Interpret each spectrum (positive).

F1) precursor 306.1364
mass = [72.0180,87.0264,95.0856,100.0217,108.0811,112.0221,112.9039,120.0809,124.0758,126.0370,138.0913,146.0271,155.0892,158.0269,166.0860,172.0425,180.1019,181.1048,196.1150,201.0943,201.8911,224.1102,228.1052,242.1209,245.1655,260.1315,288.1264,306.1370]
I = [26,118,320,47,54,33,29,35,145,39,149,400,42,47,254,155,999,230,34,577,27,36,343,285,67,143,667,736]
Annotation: Fragment formulas: 288.1264 C13H22NO4S+, 228.1052 C11H18NO2S+, 201.0943 C10H17O2S+, 180.1019 C10H14NO2+, 146.0271 C5H8NO2S+, 95.0856 C7H11+. Likely formula C13H23NO5S ([M+H]+, ion C13H24NO5S+). Likely class: Carboxylic acids and derivatives. RT = 190 s

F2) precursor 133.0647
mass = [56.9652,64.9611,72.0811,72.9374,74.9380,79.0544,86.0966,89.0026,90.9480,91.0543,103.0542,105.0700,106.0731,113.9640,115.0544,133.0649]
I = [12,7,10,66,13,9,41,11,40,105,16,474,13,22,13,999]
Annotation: Fragment formulas: 105.0700 C8H9+, 91.0543 C7H7+. The ion is C9H9O+. RT = 193 s

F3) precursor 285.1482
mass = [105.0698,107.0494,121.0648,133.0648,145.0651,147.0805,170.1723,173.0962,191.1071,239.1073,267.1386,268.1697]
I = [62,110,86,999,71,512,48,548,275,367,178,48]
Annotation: Fragment formulas: 173.0962 C12H13O+, 147.0805 C10H11O+, 133.0648 C9H9O+. The ion is C18H21O3+. RT = 194 s

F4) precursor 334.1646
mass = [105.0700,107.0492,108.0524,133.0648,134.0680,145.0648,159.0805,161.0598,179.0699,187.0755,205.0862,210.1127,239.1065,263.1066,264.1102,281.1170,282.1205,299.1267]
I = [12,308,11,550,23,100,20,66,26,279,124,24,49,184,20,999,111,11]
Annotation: Assigned ions: 281.1170 C18H17O3+, 263.1066 C18H15O2+, 205.0862 C12H13O3+, 187.0755 C12H11O2+, 133.0648 C9H9O+, 107.0492 C7H7O+. Likely formula C18H20O5 ([M+NH4]+, ion C18H24NO5+). RT = 196 s

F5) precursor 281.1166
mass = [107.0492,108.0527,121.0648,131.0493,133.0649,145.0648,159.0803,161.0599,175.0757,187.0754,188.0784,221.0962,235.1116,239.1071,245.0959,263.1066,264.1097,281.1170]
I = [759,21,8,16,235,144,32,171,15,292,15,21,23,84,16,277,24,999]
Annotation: The ion is C18H17O3+. RT = 197 s

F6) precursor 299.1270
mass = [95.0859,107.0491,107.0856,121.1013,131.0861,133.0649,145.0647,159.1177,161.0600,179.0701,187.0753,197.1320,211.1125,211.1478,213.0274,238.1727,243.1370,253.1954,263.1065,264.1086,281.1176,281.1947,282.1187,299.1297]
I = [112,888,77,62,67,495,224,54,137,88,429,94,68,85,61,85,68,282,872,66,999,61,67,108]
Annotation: Losses: H2O (water) to 281.1176. Level 3: C18H18O4 | [M+H]+ | Enterolactone or isomer | O=C1OCC(Cc2cccc(O)c2)C1Cc1cccc(O)c1. Class: Lignans, neolignans and related compounds / Furanoid lignans. RT = 198 s

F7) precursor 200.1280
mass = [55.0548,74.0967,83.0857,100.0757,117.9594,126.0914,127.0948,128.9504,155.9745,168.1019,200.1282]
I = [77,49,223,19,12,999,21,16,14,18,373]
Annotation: Assigned ions: 126.0914 C7H12NO+, 83.0857 C6H11+. The ion is C10H18NO3+. RT = 199 s

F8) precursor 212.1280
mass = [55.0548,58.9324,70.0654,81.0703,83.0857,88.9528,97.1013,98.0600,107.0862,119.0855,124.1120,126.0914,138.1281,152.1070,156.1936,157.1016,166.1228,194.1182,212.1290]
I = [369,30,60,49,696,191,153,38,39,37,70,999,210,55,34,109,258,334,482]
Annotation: Fragment formulas: 126.0914 C7H12NO+, 83.0857 C6H11+. Likely formula C11H17NO3 ([M+H]+, ion C11H18NO3+). RT = 201 s

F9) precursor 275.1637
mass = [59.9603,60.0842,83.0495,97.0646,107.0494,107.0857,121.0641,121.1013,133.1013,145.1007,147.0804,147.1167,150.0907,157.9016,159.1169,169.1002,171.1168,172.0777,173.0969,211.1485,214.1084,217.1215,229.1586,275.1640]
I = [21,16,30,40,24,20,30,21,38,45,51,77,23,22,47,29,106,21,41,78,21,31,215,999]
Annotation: Assigned ions: 229.1586 C16H21O+, 171.1168 C13H15+. The ion is C17H23O3+. RT = 202 s

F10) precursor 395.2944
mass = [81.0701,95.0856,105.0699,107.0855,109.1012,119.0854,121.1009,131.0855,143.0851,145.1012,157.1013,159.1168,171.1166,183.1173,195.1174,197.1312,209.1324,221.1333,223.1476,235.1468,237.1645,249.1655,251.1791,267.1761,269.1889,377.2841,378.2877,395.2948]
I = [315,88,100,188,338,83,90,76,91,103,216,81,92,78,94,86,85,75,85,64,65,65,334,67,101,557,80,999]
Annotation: Fragments: 377.2841 C27H37O+, 251.1791 C19H23+, 157.1013 C12H13+, 109.1012 C8H13+, 107.0855 C8H11+, 81.0701 C6H9+. The ion is C27H39O2+. Likely class: Steroids and steroid derivatives. RT = 204 s

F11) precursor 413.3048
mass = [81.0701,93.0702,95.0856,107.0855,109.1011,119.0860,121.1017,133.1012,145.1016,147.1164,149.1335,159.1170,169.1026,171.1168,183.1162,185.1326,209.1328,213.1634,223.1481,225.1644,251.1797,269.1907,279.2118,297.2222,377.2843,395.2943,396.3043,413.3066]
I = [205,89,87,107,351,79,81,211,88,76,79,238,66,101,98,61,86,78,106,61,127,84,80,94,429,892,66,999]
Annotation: Fragment formulas: 395.2943 C27H39O2+, 377.2843 C27H37O+. The ion is C27H41O3+. Likely class: Steroids and steroid derivatives. RT = 205 s

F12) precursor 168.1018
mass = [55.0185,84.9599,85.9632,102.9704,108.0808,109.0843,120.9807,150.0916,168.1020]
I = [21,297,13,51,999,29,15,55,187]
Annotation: Peaks explained: 150.0916 C9H12NO+, 108.0808 C7H10N+. Likely formula C9H13NO2 ([M+H]+, ion C9H14NO2+). RT = 205 s

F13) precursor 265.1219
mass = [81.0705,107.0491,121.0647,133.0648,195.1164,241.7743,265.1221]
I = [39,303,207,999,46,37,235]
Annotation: Fragment formulas: 133.0648 C9H9O+, 107.0491 C7H7O+. The ion is C18H17O2+. RT = 205 s

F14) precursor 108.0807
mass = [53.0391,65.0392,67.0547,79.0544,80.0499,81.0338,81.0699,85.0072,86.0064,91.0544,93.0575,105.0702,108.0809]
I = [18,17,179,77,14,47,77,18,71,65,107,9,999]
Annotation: Fragments: 91.0544 C7H7+, 81.0699 C6H9+, 79.0544 C6H7+, 67.0547 C5H7+, 65.0392 C5H5+, 53.0391 C4H5+. The ion is C7H10N+. RT = 205 s

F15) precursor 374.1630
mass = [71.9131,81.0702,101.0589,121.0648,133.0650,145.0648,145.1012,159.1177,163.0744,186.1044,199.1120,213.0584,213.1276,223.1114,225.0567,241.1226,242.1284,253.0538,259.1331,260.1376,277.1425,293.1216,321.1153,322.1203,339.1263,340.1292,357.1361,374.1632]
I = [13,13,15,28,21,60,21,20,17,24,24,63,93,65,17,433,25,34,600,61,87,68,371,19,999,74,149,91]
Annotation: Fragments: 357.1361 C17H25O6S+, 339.1263 C17H23O5S+, 321.1153 C17H21O4S+, 259.1331 C16H19O3+, 241.1226 C16H17O2+, 213.1276 C15H17O+. Likely formula C17H24O6S ([M+NH4]+, ion C17H28NO6S+). RT = 208 s

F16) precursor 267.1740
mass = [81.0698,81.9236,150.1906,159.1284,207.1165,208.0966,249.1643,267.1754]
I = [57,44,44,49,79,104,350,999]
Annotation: Main product ions: 249.1643 C19H21+, 207.1165 C16H15+. The ion is C19H23O+. RT = 210 s.
Possible structures for C19H22O [M+H]+ (probability): Cc1ccc2c(c1)CCC1=C2CCC2(C)C1=CCC2O: 6%; CCC12CCC3=C(CCc4ccccc43)C1=CCC2O: 4%; not listed: 90%

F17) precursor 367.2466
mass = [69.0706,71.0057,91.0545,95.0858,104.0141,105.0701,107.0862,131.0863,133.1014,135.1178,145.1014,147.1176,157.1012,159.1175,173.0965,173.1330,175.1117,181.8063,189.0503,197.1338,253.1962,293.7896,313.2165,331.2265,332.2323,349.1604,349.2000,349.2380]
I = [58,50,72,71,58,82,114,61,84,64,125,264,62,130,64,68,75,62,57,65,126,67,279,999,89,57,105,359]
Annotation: Fragments: 349.2380 C21H33O4+, 331.2265 C21H31O3+, 313.2165 C21H29O2+, 253.1962 C19H25+, 159.1175 C12H15+, 147.1176 C11H15+. The ion is C21H35O5+. Likely class: Steroids and steroid derivatives. RT = 210 s

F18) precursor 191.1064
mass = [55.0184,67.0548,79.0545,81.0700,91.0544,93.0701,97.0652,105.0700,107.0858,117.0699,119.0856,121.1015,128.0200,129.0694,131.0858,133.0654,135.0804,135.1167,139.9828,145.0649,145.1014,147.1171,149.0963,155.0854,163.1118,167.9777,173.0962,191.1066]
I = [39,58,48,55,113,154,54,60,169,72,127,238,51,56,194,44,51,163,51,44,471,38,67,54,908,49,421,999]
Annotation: Main product ions: 173.0962 C12H13O+, 163.1118 C11H15O+, 145.1014 C11H13+, 121.1015 C9H13+. The ion is C12H15O2+. RT = 212 s

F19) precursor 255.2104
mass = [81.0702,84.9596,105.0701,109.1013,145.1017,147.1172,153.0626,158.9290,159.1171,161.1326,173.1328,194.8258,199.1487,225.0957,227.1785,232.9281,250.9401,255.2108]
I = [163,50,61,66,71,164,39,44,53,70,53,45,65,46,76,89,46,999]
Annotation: Main product ions: 147.1172 C11H15+, 145.1017 C11H13+, 81.0702 C6H9+. The ion is C19H27+. RT = 213 s

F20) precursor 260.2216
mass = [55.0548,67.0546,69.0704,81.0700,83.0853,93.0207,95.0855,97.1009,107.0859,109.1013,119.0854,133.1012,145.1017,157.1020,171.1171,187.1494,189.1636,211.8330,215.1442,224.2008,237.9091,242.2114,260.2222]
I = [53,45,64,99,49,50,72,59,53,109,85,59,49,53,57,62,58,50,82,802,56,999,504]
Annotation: Fragments: 242.2114 C14H28NO2+, 224.2008 C14H26NO+, 109.1013 C8H13+. Likely formula C14H29NO3 ([M+H]+, ion C14H30NO3+). Likely class: Fatty Acyls. RT = 213 s

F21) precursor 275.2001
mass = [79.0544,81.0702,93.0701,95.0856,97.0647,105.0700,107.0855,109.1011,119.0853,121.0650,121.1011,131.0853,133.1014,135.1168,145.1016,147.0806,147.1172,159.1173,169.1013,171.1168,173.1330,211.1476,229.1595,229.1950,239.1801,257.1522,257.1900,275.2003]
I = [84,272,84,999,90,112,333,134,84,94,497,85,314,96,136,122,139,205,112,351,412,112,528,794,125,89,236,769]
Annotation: Assigned ions: 229.1950 C17H25+, 229.1595 C16H21O+, 121.1011 C9H13+, 95.0856 C7H11+. The ion is C18H27O2+. RT = 214 s

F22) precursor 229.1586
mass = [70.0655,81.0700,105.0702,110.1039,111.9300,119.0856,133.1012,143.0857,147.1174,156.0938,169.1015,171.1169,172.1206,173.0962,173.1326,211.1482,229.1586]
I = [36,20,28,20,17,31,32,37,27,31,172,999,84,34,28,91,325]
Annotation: Assigned ions: 211.1482 C16H19+, 171.1169 C13H15+, 169.1015 C13H13+. The ion is C16H21O+. RT = 215 s

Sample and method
Organism: Rattus norvegicus
Mass spectrometer: Q Exactive
Preparation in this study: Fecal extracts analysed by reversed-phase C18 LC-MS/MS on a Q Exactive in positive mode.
Sample: material: feces; setting: normal light-dark cycle; treatment: prebiotic diet
Data set: ONR Primary - Rat - fecal
